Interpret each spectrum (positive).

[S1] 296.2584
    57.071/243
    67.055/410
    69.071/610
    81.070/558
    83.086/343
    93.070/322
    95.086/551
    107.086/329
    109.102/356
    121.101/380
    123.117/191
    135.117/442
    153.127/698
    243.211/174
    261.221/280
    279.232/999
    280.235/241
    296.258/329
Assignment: Ion formula C18H34NO2+; adduct and structure open. Confidence 1.00. It comes off at 5.4 min.
Peak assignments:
57.071 C4H9+
67.055 C5H7+
69.071 C5H9+
81.070 C6H9+
83.086 C6H11+
93.070 C7H9+
95.086 C7H11+
107.086 C8H11+ loss of C10H23NO2
109.102 C8H13+ loss of C10H21NO2
121.101 C9H13+ loss of C9H21NO2
123.117 C9H15+ loss of C9H19NO2
135.117 C10H15+ loss of C8H19NO2
153.127 C10H17O+ loss of C8H17NO
243.211 C18H27+ loss of 2 H2O + NH3
261.221 C18H29O+ loss of H2O + NH3
279.232 C18H31O2+ loss of NH3
296.258 C18H34NO2+ (precursor)

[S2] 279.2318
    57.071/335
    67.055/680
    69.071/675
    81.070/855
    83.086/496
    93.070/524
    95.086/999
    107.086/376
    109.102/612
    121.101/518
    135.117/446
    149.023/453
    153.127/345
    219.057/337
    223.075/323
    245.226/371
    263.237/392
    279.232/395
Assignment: Ion formula C18H31O2+; adduct and structure open. Likely class: Fatty Acyls. Confidence 1.00. It comes off at 5.4 min.
Peak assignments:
57.071 C4H9+
67.055 C5H7+
69.071 C5H9+
81.070 C6H9+ loss of C12H22O2
83.086 C6H11+ loss of C12H20O2
93.070 C7H9+ loss of C11H22O2
95.086 C7H11+ loss of C11H20O2
107.086 C8H11+ loss of C10H20O2
109.102 C8H13+ loss of C10H18O2
121.101 C9H13+ loss of C9H18O2
135.117 C10H15+ loss of C8H16O2
153.127 C10H17O+ loss of C8H14O
279.232 C18H31O2+ (precursor)

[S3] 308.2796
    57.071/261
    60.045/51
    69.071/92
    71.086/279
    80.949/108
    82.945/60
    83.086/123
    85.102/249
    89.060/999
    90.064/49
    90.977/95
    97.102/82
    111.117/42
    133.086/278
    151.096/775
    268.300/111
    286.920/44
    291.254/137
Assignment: C16H38NO4+; most likely C16H34O4 as [M+NH4]+. No structure assigned. Confidence 0.96. It comes off at 5.4 min.
Possible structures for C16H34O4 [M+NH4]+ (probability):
0.49 2-[2-(2-decoxyethoxy)ethoxy]ethanol, CCCCCCCCCCOCCOCCOCCO
0.14 2-[2-[2-(8-methylnonoxy)ethoxy]ethoxy]ethanol, CC(C)CCCCCCCOCCOCCOCCO
0.06 2-[2-[2-(3-methylnonoxy)ethoxy]ethoxy]ethanol, CCCCCCC(C)CCOCCOCCOCCO
0.04 2-[2-[2-(7-methylnonoxy)ethoxy]ethoxy]ethanol, CCC(C)CCCCCCOCCOCCOCCO
0.27 other
Peak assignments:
57.071 C4H9+
69.071 C5H9+
71.086 C5H11+
83.086 C6H11+
85.102 C6H13+
97.102 C7H13+
111.117 C8H15+ loss of C8H23NO4
151.096 C6H15O4+ loss of C10H23N
291.254 C16H35O4+ loss of NH3

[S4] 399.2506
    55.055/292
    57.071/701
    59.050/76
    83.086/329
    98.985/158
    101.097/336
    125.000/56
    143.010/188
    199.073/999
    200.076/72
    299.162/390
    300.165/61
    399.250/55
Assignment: [M+H]+ of C18H39O7P: Tri(butoxyethyl)phosphate, CCCCOCCOP(=O)(OCCOCCCC)OCCOCCCC. Confidence 0.97. It comes off at 5.6 min.
Possible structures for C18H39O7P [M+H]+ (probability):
0.97 Tri(butoxyethyl)phosphate, CCCCOCCOP(=O)(OCCOCCCC)OCCOCCCC
0.03 other
Peak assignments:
55.055 C4H7+
57.071 C4H9+ (piece *CCCC)
59.050 C3H7O+
83.086 C6H11+
98.985 H4O4P+
101.097 C6H13O+ (piece *CCOCCCC)
125.000 C2H6O4P+
143.010 C2H8O5P+
199.073 C6H16O5P+
299.162 C12H28O6P+ (piece *OP(=O)(OCCOCCCC)OCCOCCCC)
399.250 C18H40O7P+ (precursor)

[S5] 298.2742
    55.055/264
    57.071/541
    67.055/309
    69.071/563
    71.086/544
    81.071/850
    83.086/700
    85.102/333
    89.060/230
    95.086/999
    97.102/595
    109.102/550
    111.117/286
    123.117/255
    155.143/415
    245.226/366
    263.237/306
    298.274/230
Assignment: Ion formula C18H36NO2+; adduct and structure open. Confidence 1.00. It comes off at 5.7 min.
Peak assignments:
55.055 C4H7+
57.071 C4H9+
67.055 C5H7+
69.071 C5H9+
71.086 C5H11+
81.071 C6H9+
83.086 C6H11+
85.102 C6H13+
95.086 C7H11+
97.102 C7H13+
109.102 C8H13+ loss of C10H23NO2
111.117 C8H15+ loss of C10H21NO2
123.117 C9H15+ loss of C9H21NO2
155.143 C10H19O+ loss of C8H17NO
245.226 C18H29+ loss of 2 H2O + NH3
263.237 C18H31O+ loss of H2O + NH3
298.274 C18H36NO2+ (precursor)

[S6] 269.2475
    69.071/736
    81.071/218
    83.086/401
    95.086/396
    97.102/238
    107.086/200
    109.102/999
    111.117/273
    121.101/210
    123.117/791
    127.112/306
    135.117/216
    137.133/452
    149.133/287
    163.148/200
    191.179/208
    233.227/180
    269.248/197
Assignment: C17H33O2+; most likely C17H32O2 as [M+H]+. No structure assigned. Confidence 0.86. It comes off at 5.7 min.
Possible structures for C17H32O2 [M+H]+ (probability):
0.16 CC(O)CC1C(C)(O)CCC2C(C)(C)CCCC21C
0.84 other
Peak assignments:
69.071 C5H9+
81.071 C6H9+ loss of C11H24O2
83.086 C6H11+ loss of C11H22O2
95.086 C7H11+ loss of C10H22O2
97.102 C7H13+ loss of C10H20O2
107.086 C8H11+ loss of C9H22O2
109.102 C8H13+ loss of C9H20O2
111.117 C8H15+ loss of C9H18O2
121.101 C9H13+ loss of C8H20O2
123.117 C9H15+ loss of C8H18O2
127.112 C8H15O+ loss of C9H18O
135.117 C10H15+ loss of C7H18O2
137.133 C10H17+ loss of C7H16O2
191.179 C14H23+ loss of C3H10O2
233.227 C17H29+ loss of 2 H2O
269.248 C17H33O2+ (precursor)

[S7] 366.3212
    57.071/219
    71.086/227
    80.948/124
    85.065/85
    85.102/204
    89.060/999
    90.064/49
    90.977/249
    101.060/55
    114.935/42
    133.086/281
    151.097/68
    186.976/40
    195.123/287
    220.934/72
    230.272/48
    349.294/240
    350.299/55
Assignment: C19H44NO5+; most likely C19H40O5 as [M+NH4]+. No structure assigned. Likely class: Organooxygen compounds. Confidence 0.96. It comes off at 5.7 min.
Possible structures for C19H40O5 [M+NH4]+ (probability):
0.50 2-[2-[2-(2-undecoxyethoxy)ethoxy]ethoxy]ethanol, CCCCCCCCCCCOCCOCCOCCOCCO
0.04 2-[2-[2-[2-(9-methyldecoxy)ethoxy]ethoxy]ethoxy]ethanol, CC(C)CCCCCCCCOCCOCCOCCOCCO
0.46 other
Peak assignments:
57.071 C4H9+
71.086 C5H11+
85.065 C5H9O+
85.102 C6H13+
101.060 C5H9O2+
151.097 C6H15O4+
195.123 C8H19O5+ loss of C11H25N

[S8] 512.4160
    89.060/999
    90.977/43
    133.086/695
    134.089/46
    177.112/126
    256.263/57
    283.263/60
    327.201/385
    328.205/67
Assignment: C26H58NO8+; most likely C26H54O8 as [M+NH4]+. No structure assigned. Confidence 0.95. It comes off at 5.9 min.
Possible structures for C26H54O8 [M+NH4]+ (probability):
0.30 Dodecylheptaglycol, CCCCCCCCCCCCOCCOCCOCCOCCOCCOCCOCCO
0.05 CCCCCCCCCCC(C)OCCOCCOCCOCCOCCOCCOCCO (in silico)
0.65 other
Peak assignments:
89.060 C4H9O2+
133.086 C6H13O3+
177.112 C8H17O4+
256.263 C16H34NO+
327.201 C14H31O8+ loss of C12H27N

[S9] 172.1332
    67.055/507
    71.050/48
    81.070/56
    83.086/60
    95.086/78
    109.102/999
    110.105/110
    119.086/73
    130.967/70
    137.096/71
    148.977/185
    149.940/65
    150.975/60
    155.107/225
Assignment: C9H18NO2+; most likely C9H14O2 as [M+NH4]+. No structure assigned. Confidence 0.95. It comes off at 6.0 min.
Peak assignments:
67.055 C5H7+ loss of C4H11NO2
71.050 C4H7O+ loss of C5H11NO
81.070 C6H9+ loss of C3H9NO2
83.086 C6H11+ loss of C3H7NO2
95.086 C7H11+ loss of C2H7NO2
109.102 C8H13+ loss of CH5NO2
119.086 C9H11+ loss of 2 H2O + NH3
137.096 C9H13O+ loss of H2O + NH3
155.107 C9H15O2+ loss of NH3

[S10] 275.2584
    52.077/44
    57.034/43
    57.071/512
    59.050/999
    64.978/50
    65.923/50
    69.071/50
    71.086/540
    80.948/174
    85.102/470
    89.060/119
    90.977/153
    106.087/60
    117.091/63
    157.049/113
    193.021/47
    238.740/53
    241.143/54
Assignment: C16H35O3+; most likely C16H34O3 as [M+H]+. No structure assigned. Confidence 0.95. It comes off at 6.1 min.
Possible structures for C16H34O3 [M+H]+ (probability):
0.11 1-(1-decoxypropan-2-yloxy)propan-2-ol, CCCCCCCCCCOCC(C)OCC(C)O
0.08 CC(C)CCCC(C)CCOCC(C)OCC(C)O (in silico)
0.81 other
Peak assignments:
57.034 C3H5O+
57.071 C4H9+
59.050 C3H7O+
69.071 C5H9+
71.086 C5H11+
85.102 C6H13+ loss of C10H22O3
117.091 C6H13O2+ loss of C10H22O

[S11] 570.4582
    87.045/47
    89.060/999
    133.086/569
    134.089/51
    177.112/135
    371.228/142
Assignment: C29H64NO9+; most likely C29H60O9 as [M+NH4]+. No structure assigned. Confidence 0.96. It comes off at 6.2 min.
Possible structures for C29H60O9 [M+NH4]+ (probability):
0.26 CCCCCCCCCCCC(C)OCCOCCOCCOCCOCCOCCOCCOCCO
0.14 CCCCCCCCCCCCCOCCOCCOCCOCCOCCOCCOCCOCCO
0.04 CCCCCCCCCCC(CC)OCCOCCOCCOCCOCCOCCOCCOCCO (in silico)
0.03 CCCCCCC(CCCCCC)OCCOCCOCCOCCOCCOCCOCCOCCO (in silico)
0.53 other
Peak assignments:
87.045 C4H7O2+
89.060 C4H9O2+
133.086 C6H13O3+
177.112 C8H17O4+
371.228 C16H35O9+ loss of C13H29N

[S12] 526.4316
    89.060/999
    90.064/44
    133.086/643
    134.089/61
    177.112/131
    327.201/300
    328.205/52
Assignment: C27H60NO8+; most likely C27H56O8 as [M+NH4]+. No structure assigned. Confidence 0.98. It comes off at 6.2 min.
Possible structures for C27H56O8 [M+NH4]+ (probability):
0.19 CCCCCCCCCCCCCOCCOCCOCCOCCOCCOCCOCCO
0.10 CCCCCCCCCCCC(C)OCCOCCOCCOCCOCCOCCOCCO (in silico)
0.71 other
Peak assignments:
327.201 C14H31O8+ loss of C13H29N

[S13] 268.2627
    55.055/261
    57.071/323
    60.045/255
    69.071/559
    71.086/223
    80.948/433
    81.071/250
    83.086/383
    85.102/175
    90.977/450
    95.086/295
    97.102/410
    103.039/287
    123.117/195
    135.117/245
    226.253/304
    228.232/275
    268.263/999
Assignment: Ion formula C17H34NO+; adduct and structure open. Confidence 0.99. It comes off at 6.3 min.
Peak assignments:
55.055 C4H7+
57.071 C4H9+
60.045 C2H6NO+
69.071 C5H9+ loss of C12H25NO
71.086 C5H11+ loss of C12H23NO
81.071 C6H9+ loss of C11H25NO
83.086 C6H11+ loss of C11H23NO
85.102 C6H13+ loss of C11H21NO
95.086 C7H11+ loss of C10H23NO
97.102 C7H13+ loss of C10H21NO
123.117 C9H15+ loss of C8H19NO
135.117 C10H15+ loss of C7H19NO
226.253 C15H32N+ loss of C2H2O
228.232 C14H30NO+ loss of C3H4
268.263 C17H34NO+ (precursor)

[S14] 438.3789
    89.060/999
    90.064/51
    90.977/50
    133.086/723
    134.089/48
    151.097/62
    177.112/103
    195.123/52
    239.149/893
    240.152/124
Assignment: C23H52NO6+; most likely C23H48O6 as [M+NH4]+. No structure assigned. Confidence 0.90. It comes off at 6.3 min.
Possible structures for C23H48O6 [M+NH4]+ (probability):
0.13 2-[2-[2-[2-(2-tridecoxyethoxy)ethoxy]ethoxy]ethoxy]ethanol, CCCCCCCCCCCCCOCCOCCOCCOCCOCCO
0.08 CCCCCCCCCCCC(C)OCCOCCOCCOCCOCCO (in silico)
0.03 CCCCCCCC(CCCCC)OCCOCCOCCOCCOCCO
0.76 other
Peak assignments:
151.097 C6H15O4+
195.123 C8H19O5+
239.149 C10H23O6+ loss of C13H29N

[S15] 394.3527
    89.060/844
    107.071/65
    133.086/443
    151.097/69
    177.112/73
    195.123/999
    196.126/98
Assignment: C21H48NO5+; most likely C21H44O5 as [M+NH4]+. No structure assigned. Confidence 0.98. It comes off at 6.3 min.
Possible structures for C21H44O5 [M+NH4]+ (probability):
0.13 2-[2-[2-(2-tridecoxyethoxy)ethoxy]ethoxy]ethanol, CCCCCCCCCCCCCOCCOCCOCCOCCO
0.06 2-[2-[2-(2-tridecan-7-yloxyethoxy)ethoxy]ethoxy]ethanol, CCCCCCC(CCCCCC)OCCOCCOCCOCCO
0.04 CCCCCCCCCCCC(C)OCCOCCOCCOCCO (in silico)
0.77 other
Peak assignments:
107.071 C4H11O3+
151.097 C6H15O4+
195.123 C8H19O5+ loss of C13H29N

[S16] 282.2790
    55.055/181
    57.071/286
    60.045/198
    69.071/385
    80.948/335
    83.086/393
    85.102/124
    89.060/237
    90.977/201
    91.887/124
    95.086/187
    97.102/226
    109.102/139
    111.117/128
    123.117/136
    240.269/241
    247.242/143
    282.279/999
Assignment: Ion formula C18H36NO+; adduct and structure open. Confidence 1.00. It comes off at 6.4 min.
Possible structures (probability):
0.08 CCCCCCC=CCCCCCCCCNC(C)=O as [M+H]+ (in silico)
0.04 N-[(2S,3R)-3-hydroxyhexadecan-2-yl]acetamide, CCCCCCCCCCCCCC(O)C(C)NC(C)=O as [M+H-H2O]+
0.88 other
Peak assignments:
55.055 C4H7+
57.071 C4H9+
60.045 C2H6NO+
69.071 C5H9+
83.086 C6H11+ loss of C12H25NO
85.102 C6H13+ loss of C12H23NO
95.086 C7H11+ loss of C11H25NO
97.102 C7H13+ loss of C11H23NO
109.102 C8H13+ loss of C10H23NO
111.117 C8H15+ loss of C10H21NO
123.117 C9H15+ loss of C9H21NO
240.269 C16H34N+ loss of C2H2O
247.242 C18H31+ loss of H2O + NH3
282.279 C18H36NO+ (precursor)

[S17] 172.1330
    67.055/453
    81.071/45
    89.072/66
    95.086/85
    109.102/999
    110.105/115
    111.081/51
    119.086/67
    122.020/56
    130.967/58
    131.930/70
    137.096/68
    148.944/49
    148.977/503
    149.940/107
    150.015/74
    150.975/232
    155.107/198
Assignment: C9H18NO2+; most likely C9H14O2 as [M+NH4]+. No structure assigned. Confidence 0.93. It comes off at 6.6 min.
Peak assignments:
67.055 C5H7+ loss of C4H11NO2
81.071 C6H9+ loss of C3H9NO2
95.086 C7H11+ loss of C2H7NO2
109.102 C8H13+ loss of CH5NO2
111.081 C7H11O+ loss of C2H7NO
119.086 C9H11+ loss of 2 H2O + NH3
137.096 C9H13O+ loss of H2O + NH3
155.107 C9H15O2+ loss of NH3

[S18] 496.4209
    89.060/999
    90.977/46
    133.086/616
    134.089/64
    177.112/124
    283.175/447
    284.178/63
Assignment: C26H58NO7+; most likely C26H54O7 as [M+NH4]+. No structure assigned. Confidence 0.90. It comes off at 6.6 min.
Possible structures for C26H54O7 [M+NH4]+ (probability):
0.30 3,6,9,12,15,18-Hexaoxadotriacontan-1-ol, CCCCCCCCCCCCCCOCCOCCOCCOCCOCCOCCO
0.07 CCCCCCCCCCCCC(C)OCCOCCOCCOCCOCCOCCO (in silico)
0.63 other
Peak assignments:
283.175 C12H27O7+

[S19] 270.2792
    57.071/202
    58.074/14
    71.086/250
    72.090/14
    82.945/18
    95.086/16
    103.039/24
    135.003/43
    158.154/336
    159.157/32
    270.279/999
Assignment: C17H36NO+; most likely C17H35NO as [M+H]+. No structure assigned. Confidence 0.96. It comes off at 6.6 min.
Possible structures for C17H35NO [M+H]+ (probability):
0.24 N,N-bis(2-ethylhexyl)formamide, CCCCC(CC)CN(C=O)CC(CC)CCCC
0.06 N-octylnonanamide, CCCCCCCCNC(=O)CCCCCCCC
0.04 N,N-dioctylformamide, CCCCCCCCN(C=O)CCCCCCCC
0.66 other
Peak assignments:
57.071 C4H9+
71.086 C5H11+ loss of C12H25NO
95.086 C7H11+ loss of C10H25NO
158.154 C9H20NO+ loss of C8H16
270.279 C17H36NO+ (precursor)

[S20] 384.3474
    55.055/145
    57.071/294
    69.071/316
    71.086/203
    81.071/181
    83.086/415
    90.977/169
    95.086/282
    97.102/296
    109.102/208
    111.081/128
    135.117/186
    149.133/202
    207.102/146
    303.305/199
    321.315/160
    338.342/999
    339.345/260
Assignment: C23H46NO3+; most likely C23H45NO3 as [M+H]+. No structure assigned. Confidence 0.94. It comes off at 7.0 min.
Peak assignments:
55.055 C4H7+
57.071 C4H9+
69.071 C5H9+
71.086 C5H11+
81.071 C6H9+
83.086 C6H11+
95.086 C7H11+
97.102 C7H13+
109.102 C8H13+
111.081 C7H11O+
135.117 C10H15+
149.133 C11H17+
303.305 C22H39+ loss of CH7NO3
321.315 C22H41O+ loss of CH5NO2
338.342 C22H44NO+ loss of CH2O2

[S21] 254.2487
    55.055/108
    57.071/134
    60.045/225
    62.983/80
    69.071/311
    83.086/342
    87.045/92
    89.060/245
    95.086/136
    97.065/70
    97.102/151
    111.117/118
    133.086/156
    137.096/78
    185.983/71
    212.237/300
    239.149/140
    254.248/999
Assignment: Ion formula C16H32NO+; adduct and structure open. Confidence 1.00. It comes off at 7.1 min.
Possible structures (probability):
0.18 N-(3-hydroxytetradecan-2-yl)acetamide, CCCCCCCCCCCC(O)C(C)NC(C)=O as [M+H-H2O]+
0.14 N-[(Z)-tetradec-9-enyl]acetamide, CCCCC=CCCCCCCCCNC(C)=O as [M+H]+
0.68 other
Peak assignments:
55.055 C4H7+ loss of C12H25NO
57.071 C4H9+ loss of C12H23NO
60.045 C2H6NO+ loss of C14H26
69.071 C5H9+ loss of C11H23NO
83.086 C6H11+ loss of C10H21NO
95.086 C7H11+ loss of C9H21NO
97.065 C6H9O+ loss of C10H23N
97.102 C7H13+ loss of C9H19NO
111.117 C8H15+ loss of C8H17NO
137.096 C9H13O+ loss of C7H19N
212.237 C14H30N+ loss of C2H2O
254.248 C16H32NO+ (precursor)

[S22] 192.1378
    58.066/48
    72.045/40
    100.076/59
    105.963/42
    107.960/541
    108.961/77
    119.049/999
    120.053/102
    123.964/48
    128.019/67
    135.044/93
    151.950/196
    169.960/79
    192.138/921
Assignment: Ion formula C12H18NO+; adduct and structure open. Confidence 1.00. It comes off at 7.1 min.
Peak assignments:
58.066 C3H8N+ loss of C9H10O
72.045 C3H6NO+ loss of C9H12
100.076 C5H10NO+ loss of C7H8
119.049 C8H7O+ loss of C4H11N
192.138 C12H18NO+ (precursor)

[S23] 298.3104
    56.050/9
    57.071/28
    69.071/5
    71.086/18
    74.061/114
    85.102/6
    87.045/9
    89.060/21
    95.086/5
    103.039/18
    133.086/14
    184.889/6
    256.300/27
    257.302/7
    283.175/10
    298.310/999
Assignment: C19H40NO+; most likely C19H39NO as [M+H]+. No structure assigned. Confidence 0.96. It comes off at 7.4 min.
Possible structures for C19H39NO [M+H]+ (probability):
0.14 N-hexadecyl-N-methylacetamide, CCCCCCCCCCCCCCCCN(C)C(C)=O
0.86 other
Peak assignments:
56.050 C3H6N+
57.071 C4H9+
69.071 C5H9+
71.086 C5H11+
74.061 C3H8NO+
85.102 C6H13+
95.086 C7H11+
256.300 C17H38N+ loss of C2H2O
298.310 C19H40NO+ (precursor)

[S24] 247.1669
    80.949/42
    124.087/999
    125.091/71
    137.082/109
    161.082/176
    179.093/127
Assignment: Ion formula C12H19N6+; adduct and structure open. Confidence 0.97. It comes off at 7.5 min.
Peak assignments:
124.087 C6H10N3+ loss of C6H9N3
137.082 C6H9N4+ loss of C6H10N2
161.082 C8H9N4+ loss of C4H10N2

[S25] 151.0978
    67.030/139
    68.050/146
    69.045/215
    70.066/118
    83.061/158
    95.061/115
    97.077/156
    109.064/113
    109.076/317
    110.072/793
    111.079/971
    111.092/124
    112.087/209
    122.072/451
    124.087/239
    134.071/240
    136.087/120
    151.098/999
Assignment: Ion formula C7H11N4+; adduct and structure open. Confidence 0.99. It comes off at 7.5 min.
Peak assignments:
67.030 C3H3N2+ loss of C4H8N2
68.050 C4H6N+ loss of C3H5N3
69.045 C3H5N2+ loss of C4H6N2
70.066 C4H8N+ loss of C3H3N3
83.061 C4H7N2+ loss of C3H4N2
95.061 C5H7N2+ loss of C2H4N2
97.077 C5H9N2+ loss of C2H2N2
109.064 C5H7N3+•
109.076 C6H9N2+ loss of CH2N2
110.072 C5H8N3+ loss of C2H3N
111.092 C6H11N2+ loss of CN2
112.087 C5H10N3+ loss of C2HN
122.072 C6H8N3+ loss of CH3N
124.087 C6H10N3+ loss of HCN
134.071 C7H8N3+ loss of NH3
151.098 C7H11N4+ (precursor)

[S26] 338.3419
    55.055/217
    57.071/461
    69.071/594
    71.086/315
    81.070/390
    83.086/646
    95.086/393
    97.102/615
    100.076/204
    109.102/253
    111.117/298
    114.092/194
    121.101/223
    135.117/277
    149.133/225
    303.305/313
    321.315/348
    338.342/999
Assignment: FA 22:1 amide, C22H43NO, [M+H]+ (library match). It comes off at 7.6 min.
Peak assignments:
55.055 C4H7+
57.071 C4H9+
69.071 C5H9+
71.086 C5H11+
81.070 C6H9+
83.086 C6H11+
95.086 C7H11+
97.102 C7H13+
100.076 C5H10NO+
109.102 C8H13+
111.117 C8H15+
114.092 C6H12NO+
121.101 C9H13+
135.117 C10H15+
149.133 C11H17+ loss of C11H27NO
303.305 C22H39+ loss of H2O + NH3
321.315 C22H41O+ loss of NH3
338.342 C22H44NO+ (precursor)

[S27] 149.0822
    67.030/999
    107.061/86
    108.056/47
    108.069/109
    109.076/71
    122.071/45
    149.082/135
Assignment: Ion formula C7H9N4+; adduct and structure open. Confidence 1.00. It comes off at 7.6 min.
Peak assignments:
67.030 C3H3N2+ loss of C4H6N2
107.061 C6H7N2+ loss of CH2N2
108.056 C5H6N3+ loss of C2H3N
108.069 C6H8N2+•
109.076 C6H9N2+ loss of CN2
122.071 C6H8N3+ loss of HCN
149.082 C7H9N4+ (precursor)

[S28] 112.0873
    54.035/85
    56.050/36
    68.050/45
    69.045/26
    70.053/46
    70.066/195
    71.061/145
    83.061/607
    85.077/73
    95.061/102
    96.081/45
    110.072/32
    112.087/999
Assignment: C5H10N3+; most likely C5H9N3 as [M+H]+. No structure assigned. Confidence 0.92. It comes off at 7.6 min.
Peak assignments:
54.035 C3H4N+ loss of C2H6N2
56.050 C3H6N+ loss of C2H4N2
68.050 C4H6N+ loss of CH4N2
69.045 C3H5N2+ loss of C2H5N
70.066 C4H8N+ loss of CH2N2
71.061 C3H7N2+ loss of C2H3N
83.061 C4H7N2+ loss of CH3N
85.077 C4H9N2+ loss of HCN
95.061 C5H7N2+ loss of NH3
112.087 C5H10N3+ (precursor)

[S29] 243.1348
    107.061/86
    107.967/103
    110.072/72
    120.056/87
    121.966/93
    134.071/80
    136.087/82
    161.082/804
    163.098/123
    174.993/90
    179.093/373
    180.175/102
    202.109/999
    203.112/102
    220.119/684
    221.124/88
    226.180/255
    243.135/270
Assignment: Ion formula C12H15N6+; adduct and structure open. This ion alone may not settle the call. Confidence 0.97. It comes off at 7.6 min.
Peak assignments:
107.061 C6H7N2+ loss of C6H8N4
110.072 C5H8N3+ loss of C7H7N3
120.056 C6H6N3+ loss of C6H9N3
134.071 C7H8N3+ loss of C5H7N3
136.087 C7H10N3+ loss of C5H5N3
161.082 C8H9N4+ loss of C4H6N2
163.098 C8H11N4+ loss of C4H4N2
202.109 C10H12N5+ loss of C2H3N
243.135 C12H15N6+ (precursor)

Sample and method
MS platform: Q Exactive
Study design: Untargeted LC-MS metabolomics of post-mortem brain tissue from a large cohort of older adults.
Sample metadata: run type: blank
Dataset: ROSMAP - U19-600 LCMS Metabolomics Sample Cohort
